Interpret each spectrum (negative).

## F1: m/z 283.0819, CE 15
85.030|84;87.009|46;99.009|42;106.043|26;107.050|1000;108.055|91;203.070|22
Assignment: Level 3: C13H16O7 | [M-H]- | P-cresol glucuronide or isomer | c1cc(C)ccc1OC1OC(C(=O)O)C(O)C(O)C1O. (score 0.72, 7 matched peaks). Retention time: 3.0 min.
Fragment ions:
  m/z 85.030 C4H5O2-
  m/z 87.009 C3H3O3-
  m/z 99.009 C4H3O3-
  m/z 107.050 C7H7O-

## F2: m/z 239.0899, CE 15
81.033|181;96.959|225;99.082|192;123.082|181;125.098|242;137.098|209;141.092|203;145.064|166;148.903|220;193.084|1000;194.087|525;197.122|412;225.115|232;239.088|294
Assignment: The ion is C10H16NaO5-. This ion alone may not settle the call. Retention time: 3.3 min.
Fragment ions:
  m/z 81.033 C3H6NaO-
  m/z 99.082 C6H11O-
  m/z 123.082 C8H11O-
  m/z 125.098 C8H13O-
  m/z 137.098 C9H13O-
  m/z 141.092 C8H13O2- (loss of C2H3NaO3)
  m/z 145.064 C8H10NaO- (loss of C2H6O4)
  m/z 193.084 C9H14NaO3- (loss of CH2O2)
  m/z 239.088 C10H16NaO5- precursor

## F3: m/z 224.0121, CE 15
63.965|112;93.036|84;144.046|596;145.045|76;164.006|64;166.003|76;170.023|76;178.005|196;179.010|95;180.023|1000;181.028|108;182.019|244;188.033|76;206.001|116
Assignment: The ion is C10H7ClNO3-. Retention time: 4.5 min.
Fragment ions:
  m/z 93.036 C6H5O-
  m/z 144.046 C9H6NO- (loss of CHClO2)
  m/z 178.005 C9H5ClNO- (loss of CH2O2)
  m/z 180.023 C9H7ClNO- (loss of CO2)
  m/z 206.001 C10H5ClNO2- (loss of H2O)

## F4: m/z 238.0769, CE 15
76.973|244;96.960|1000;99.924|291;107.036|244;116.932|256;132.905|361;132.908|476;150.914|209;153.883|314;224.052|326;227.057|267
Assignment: No annotation. Retention time: 8.0 min.

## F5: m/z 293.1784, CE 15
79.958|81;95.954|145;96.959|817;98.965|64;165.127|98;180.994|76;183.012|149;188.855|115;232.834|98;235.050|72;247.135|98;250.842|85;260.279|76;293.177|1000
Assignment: Ion C14H29O4S-, likely [M-H]- of C14H30O4S; structure open. Class: Organic sulfuric acids and derivatives. Retention time: 8.1 min.
Fragment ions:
  m/z 96.959 HO4S-
  m/z 293.177 C14H29O4S- precursor
Ranked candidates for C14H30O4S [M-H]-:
  Myristyl sulfate, CCCCCCCCCCCCCCOS(=O)(=O)O: 0.30
  sodium-tetradecyl-sulfate, CCCCC(CC)CCC(CC(C)C)OS(=O)(=O)O: 0.10
  2-hexyloctyl hydrogen sulfate, CCCCCCC(CCCCCC)COS(=O)(=O)O: 0.03
  not listed: 0.57

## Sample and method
Acquired on: Waters SYNAPT G2-S
